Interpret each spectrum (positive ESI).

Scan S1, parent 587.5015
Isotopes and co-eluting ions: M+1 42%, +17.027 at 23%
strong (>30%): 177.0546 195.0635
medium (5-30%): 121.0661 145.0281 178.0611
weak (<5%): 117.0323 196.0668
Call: Ion formula C38H67O4+; adduct and structure open. Class: Cinnamic acids and derivatives. (p = 0.99). Elutes at 391 s. Collision energy 20.
Peak assignments: m/z 195.0635 C10H11O4+; m/z 177.0546 C10H9O3+; m/z 145.0281 C9H5O2+; m/z 121.0661 C8H9O+

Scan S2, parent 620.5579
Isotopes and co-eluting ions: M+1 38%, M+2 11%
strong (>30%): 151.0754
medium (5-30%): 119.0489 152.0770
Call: C39H74NO4+; most likely C39H70O4 as [M+NH4]+. No structure assigned. (p = 0.96). Elutes at 391 s. Collision energy 20.
Ranked candidates for C39H70O4 [M+NH4]+: CCCCCCCCCCCCCCCCCCCCCCCCCCCCCC(=O)OCCc1ccc(OC)c(O)c1 (in silico): 0.15; CCCCCCCCCCCCCCCCCCCCCCCCCCCCCC(=O)OCCc1ccc(O)c(OC)c1 (in silico): 0.05; not listed: 0.80
Peak assignments: m/z 151.0754 C9H11O2+; m/z 119.0489 C8H7O+

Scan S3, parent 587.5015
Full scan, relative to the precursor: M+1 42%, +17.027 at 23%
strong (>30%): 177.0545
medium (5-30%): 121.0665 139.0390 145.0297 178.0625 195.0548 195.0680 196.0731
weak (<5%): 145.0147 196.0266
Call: Ion formula C38H67O4+; adduct and structure open. Class: Cinnamic acids and derivatives. (p = 0.99). Elutes at 392 s. Collision energy 20.
Peak assignments: m/z 177.0545 C10H9O3+; m/z 145.0297 C9H5O2+; m/z 139.0390 C7H7O3+; m/z 121.0665 C8H9O+

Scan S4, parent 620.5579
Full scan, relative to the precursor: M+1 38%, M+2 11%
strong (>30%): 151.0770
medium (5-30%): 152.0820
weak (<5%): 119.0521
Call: C39H74NO4+; most likely C39H70O4 as [M+NH4]+. No structure assigned. Class: Phenols. (p = 0.96). Elutes at 392 s. Collision energy 20.
Ranked candidates for C39H70O4 [M+NH4]+: CCCCCCCCCCCCCCCCCCCCCCCCCCCCCC(=O)OCCc1ccc(OC)c(O)c1 (in silico): 0.15; CCCCCCCCCCCCCCCCCCCCCCCCCCCCCC(=O)OCCc1ccc(O)c(OC)c1 (in silico): 0.05; not listed: 0.80
Peak assignments: m/z 151.0770 C9H11O2+

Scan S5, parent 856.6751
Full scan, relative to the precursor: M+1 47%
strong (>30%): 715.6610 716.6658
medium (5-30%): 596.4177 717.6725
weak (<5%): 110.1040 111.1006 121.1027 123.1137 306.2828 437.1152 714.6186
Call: [M+H]+ of PE 44:2, C49H94NO8P (rule-based lipid annotation). Sum composition; the individual chains are not resolved. Elutes at 392 s. Collision energy 20.
Peak assignments: m/z 716.6658 C43H91NO4P+ (C6H4O4 lost); m/z 715.6610 C47H87O4+ (C2H8NO4P lost)

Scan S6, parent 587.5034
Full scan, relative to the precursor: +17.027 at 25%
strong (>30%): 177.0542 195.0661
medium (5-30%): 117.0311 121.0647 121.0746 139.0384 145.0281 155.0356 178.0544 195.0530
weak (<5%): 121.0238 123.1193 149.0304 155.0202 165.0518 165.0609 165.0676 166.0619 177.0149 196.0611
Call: Ion formula C38H67O4+; adduct and structure open. Class: Cinnamic acids and derivatives. (p = 0.99). Elutes at 393 s. Collision energy 20.
Peak assignments: m/z 195.0661 C10H11O4+; m/z 177.0542 C10H9O3+; m/z 155.0356 C7H7O4+; m/z 145.0281 C9H5O2+; m/z 139.0384 C7H7O3+; m/z 121.0647 C8H9O+

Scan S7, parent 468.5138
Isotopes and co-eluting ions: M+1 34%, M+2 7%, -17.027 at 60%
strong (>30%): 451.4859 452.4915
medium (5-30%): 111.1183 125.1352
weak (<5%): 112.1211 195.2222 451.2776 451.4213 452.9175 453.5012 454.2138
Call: Ion formula C31H66NO+; adduct and structure open. (p = 0.95). Elutes at 407 s. Collision energy 20.
Peak assignments: m/z 451.4859 C31H63O+ (NH3 lost); m/z 111.1183 C8H15+

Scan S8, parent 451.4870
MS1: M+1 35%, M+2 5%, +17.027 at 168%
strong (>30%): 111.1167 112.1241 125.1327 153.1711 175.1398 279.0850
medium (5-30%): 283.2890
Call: Ion formula C31H63O+; adduct and structure open. This ion alone may not settle the call. (p = 0.96). Elutes at 407 s. Collision energy 20.
Peak assignments: m/z 125.1327 C9H17+; m/z 111.1167 C8H15+

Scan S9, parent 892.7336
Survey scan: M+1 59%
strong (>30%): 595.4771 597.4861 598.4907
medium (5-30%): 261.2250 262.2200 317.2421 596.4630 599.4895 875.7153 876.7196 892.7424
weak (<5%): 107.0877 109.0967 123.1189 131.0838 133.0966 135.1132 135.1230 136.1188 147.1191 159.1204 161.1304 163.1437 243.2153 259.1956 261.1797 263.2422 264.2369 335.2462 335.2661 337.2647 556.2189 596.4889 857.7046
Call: [M+NH4]+ of TG 54:8, C57H94O6 (rule-based lipid annotation). Sum composition; the individual chains are not resolved. Elutes at 443 s. Collision energy 20.
Peak assignments: m/z 892.7424 C57H98NO6+ (precursor); m/z 875.7153 C57H95O6+ (NH3 lost); m/z 597.4861 C39H65O4+; m/z 596.4630 C38H62NO4+; m/z 595.4771 C39H63O4+

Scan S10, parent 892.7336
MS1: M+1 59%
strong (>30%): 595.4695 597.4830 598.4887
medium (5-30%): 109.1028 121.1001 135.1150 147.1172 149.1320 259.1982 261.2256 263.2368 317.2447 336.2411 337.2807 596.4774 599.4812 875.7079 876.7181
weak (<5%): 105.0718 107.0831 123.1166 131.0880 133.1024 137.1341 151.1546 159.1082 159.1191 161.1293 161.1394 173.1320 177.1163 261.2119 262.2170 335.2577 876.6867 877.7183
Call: Ion formula C57H98NO6+; adduct and structure open. Class: Glycerolipids. (p = 0.99). Elutes at 443 s. Collision energy 20.
Peak assignments: m/z 875.7079 C57H95O6+ (NH3 lost); m/z 597.4830 C39H65O4+; m/z 595.4695 C39H63O4+; m/z 336.2411 C16H34NO6+; m/z 317.2447 C21H33O2+; m/z 263.2368 C18H31O+; m/z 149.1320 C11H17+; m/z 147.1172 C11H15+; m/z 121.1001 C9H13+; m/z 109.1028 C8H13+

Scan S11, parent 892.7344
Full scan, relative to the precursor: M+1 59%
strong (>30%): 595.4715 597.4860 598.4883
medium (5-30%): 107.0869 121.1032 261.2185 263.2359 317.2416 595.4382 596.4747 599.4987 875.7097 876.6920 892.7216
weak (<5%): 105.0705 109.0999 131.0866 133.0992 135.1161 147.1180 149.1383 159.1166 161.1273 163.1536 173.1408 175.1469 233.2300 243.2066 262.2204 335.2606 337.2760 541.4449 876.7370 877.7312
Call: Ion formula C57H98NO6+; adduct and structure open. Class: Glycerolipids. (p = 0.99). Elutes at 444 s. Collision energy 20.
Peak assignments: m/z 875.7097 C57H95O6+ (NH3 lost); m/z 599.4987 C39H67O4+; m/z 597.4860 C39H65O4+; m/z 595.4715 C39H63O4+; m/z 595.4382 C38H59O5+; m/z 263.2359 C18H31O+; m/z 261.2185 C18H29O+; m/z 135.1161 C10H15+; m/z 109.0999 C8H13+; m/z 107.0869 C8H11+

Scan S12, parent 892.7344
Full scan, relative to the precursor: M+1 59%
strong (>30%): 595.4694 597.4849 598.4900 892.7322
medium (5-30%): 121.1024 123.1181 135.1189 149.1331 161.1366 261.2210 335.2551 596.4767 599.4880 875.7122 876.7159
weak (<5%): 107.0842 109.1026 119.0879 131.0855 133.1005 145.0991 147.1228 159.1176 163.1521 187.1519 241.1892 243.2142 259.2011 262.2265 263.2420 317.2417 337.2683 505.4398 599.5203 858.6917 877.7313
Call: Level 3: TG 54:8 | C57H94O6 | [M+NH4]+. Elutes at 444 s. Collision energy 20.
Peak assignments: m/z 892.7322 C57H98NO6+ (precursor); m/z 876.7159 C56H94NO6+ (CH4 lost); m/z 875.7122 C57H95O6+ (NH3 lost); m/z 597.4849 C39H65O4+; m/z 595.4694 C39H63O4+; m/z 505.4398 C36H57O+; m/z 335.2551 C21H35O3+; m/z 261.2210 C18H29O+; m/z 149.1331 C11H17+; m/z 133.1005 C10H13+; m/z 123.1181 C9H15+; m/z 121.1024 C9H13+; m/z 109.1026 C8H13+; m/z 107.0842 C8H11+

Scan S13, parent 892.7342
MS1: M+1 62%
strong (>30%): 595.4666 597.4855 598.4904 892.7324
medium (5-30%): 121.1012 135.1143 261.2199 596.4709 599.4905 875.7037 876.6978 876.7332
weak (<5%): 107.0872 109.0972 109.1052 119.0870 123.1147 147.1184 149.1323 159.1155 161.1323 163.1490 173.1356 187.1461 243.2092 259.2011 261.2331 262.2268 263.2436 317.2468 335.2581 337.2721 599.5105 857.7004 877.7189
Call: Ion formula C57H98NO6+; adduct and structure open. Class: Glycerolipids. (p = 0.99). Elutes at 445 s. Collision energy 20.
Peak assignments: m/z 892.7324 C57H98NO6+ (precursor); m/z 876.6978 C56H94NO6+ (CH4 lost); m/z 875.7037 C57H95O6+ (NH3 lost); m/z 597.4855 C39H65O4+; m/z 595.4666 C39H63O4+; m/z 317.2468 C21H33O2+; m/z 261.2199 C18H29O+; m/z 243.2092 C18H27+; m/z 163.1490 C12H19+; m/z 149.1323 C11H17+; m/z 121.1012 C9H13+; m/z 107.0872 C8H11+

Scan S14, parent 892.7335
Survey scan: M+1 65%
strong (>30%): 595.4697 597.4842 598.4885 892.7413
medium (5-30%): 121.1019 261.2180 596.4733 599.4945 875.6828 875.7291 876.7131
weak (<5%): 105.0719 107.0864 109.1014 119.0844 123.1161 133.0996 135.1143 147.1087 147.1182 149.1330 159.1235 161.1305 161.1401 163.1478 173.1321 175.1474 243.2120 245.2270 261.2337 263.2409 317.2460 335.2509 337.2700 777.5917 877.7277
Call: Ion formula C57H98NO6+; adduct and structure open. Class: Glycerolipids. (p = 0.99). Elutes at 446 s. Collision energy 20.
Peak assignments: m/z 892.7413 C57H98NO6+ (precursor); m/z 876.7131 C56H94NO6+ (CH4 lost); m/z 597.4842 C39H65O4+; m/z 595.4697 C39H63O4+; m/z 317.2460 C21H33O2+; m/z 121.1019 C9H13+; m/z 107.0864 C8H11+

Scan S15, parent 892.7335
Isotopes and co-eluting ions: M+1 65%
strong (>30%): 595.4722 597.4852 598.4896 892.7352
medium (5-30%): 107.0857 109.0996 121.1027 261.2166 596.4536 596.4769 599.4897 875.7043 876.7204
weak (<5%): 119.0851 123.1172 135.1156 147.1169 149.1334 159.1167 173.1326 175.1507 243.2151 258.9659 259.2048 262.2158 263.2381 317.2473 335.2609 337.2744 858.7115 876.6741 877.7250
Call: Ion formula C57H98NO6+; adduct and structure open. Class: Glycerolipids. (p = 0.99). Elutes at 446 s. Collision energy 20.
Peak assignments: m/z 892.7352 C57H98NO6+ (precursor); m/z 875.7043 C57H95O6+ (NH3 lost); m/z 597.4852 C39H65O4+; m/z 595.4722 C39H63O4+; m/z 263.2381 C18H31O+; m/z 135.1156 C10H15+; m/z 121.1027 C9H13+; m/z 109.0996 C8H13+; m/z 107.0857 C8H11+

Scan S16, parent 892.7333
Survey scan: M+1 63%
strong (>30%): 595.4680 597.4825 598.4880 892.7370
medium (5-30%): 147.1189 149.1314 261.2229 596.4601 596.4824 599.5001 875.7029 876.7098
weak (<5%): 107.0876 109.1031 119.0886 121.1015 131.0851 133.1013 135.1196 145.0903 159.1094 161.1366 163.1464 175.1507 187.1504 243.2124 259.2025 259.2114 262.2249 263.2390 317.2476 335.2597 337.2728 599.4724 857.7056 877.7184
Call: Ion formula C57H98NO6+; adduct and structure open. Class: Glycerolipids. (p = 0.99). Elutes at 447 s. Collision energy 20.
Peak assignments: m/z 892.7370 C57H98NO6+ (precursor); m/z 876.7098 C56H94NO6+ (CH4 lost); m/z 599.5001 C39H67O4+; m/z 597.4825 C39H65O4+; m/z 595.4680 C39H63O4+; m/z 261.2229 C18H29O+; m/z 149.1314 C11H17+; m/z 133.1013 C10H13+

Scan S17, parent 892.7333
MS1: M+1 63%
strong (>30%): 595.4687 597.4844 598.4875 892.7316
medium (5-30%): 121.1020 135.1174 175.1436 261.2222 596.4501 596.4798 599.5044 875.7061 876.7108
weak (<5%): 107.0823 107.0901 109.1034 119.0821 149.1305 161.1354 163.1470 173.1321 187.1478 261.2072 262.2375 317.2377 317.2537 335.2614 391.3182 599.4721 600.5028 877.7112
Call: Ion formula C57H98NO6+; adduct and structure open. Class: Glycerolipids. (p = 0.99). Elutes at 447 s. Collision energy 20.
Peak assignments: m/z 892.7316 C57H98NO6+ (precursor); m/z 876.7108 C56H94NO6+ (CH4 lost); m/z 875.7061 C57H95O6+ (NH3 lost); m/z 599.5044 C39H67O4+; m/z 597.4844 C39H65O4+; m/z 595.4687 C39H63O4+; m/z 391.3182 C25H43O3+; m/z 262.2375 C14H32NO3+; m/z 261.2222 C18H29O+; m/z 261.2072 C14H29O4+; m/z 135.1174 C10H15+; m/z 121.1020 C9H13+

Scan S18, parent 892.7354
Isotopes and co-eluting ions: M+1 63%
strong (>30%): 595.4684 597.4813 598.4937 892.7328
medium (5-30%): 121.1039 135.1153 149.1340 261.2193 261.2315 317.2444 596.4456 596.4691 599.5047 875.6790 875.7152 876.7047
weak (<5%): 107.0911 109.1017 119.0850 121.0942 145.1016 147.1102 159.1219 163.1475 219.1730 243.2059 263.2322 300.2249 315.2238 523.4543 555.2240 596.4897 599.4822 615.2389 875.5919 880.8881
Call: triacylglycerol; TG 54:8; C57H94O6; [M+NH4]+. Elutes at 448 s. Collision energy 20.
Peak assignments: m/z 892.7328 C57H98NO6+ (precursor); m/z 876.7047 C56H94NO6+ (CH4 lost); m/z 875.7152 C57H95O6+ (NH3 lost); m/z 599.5047 C39H67O4+; m/z 597.4813 C39H65O4+; m/z 596.4897 C35H66NO6+; m/z 595.4684 C39H63O4+; m/z 523.4543 C36H59O2+; m/z 317.2444 C21H33O2+; m/z 261.2193 C18H29O+; m/z 149.1340 C11H17+; m/z 135.1153 C10H15+

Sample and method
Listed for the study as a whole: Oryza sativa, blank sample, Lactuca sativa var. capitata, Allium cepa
Mass spectrometer: Waters Xevo G2 Q-Tof
Sample: tissue: leaf, stem; growth med: soil (promix and vermiculite); organism: Allium cepa; cultivar: Fresh red
Study: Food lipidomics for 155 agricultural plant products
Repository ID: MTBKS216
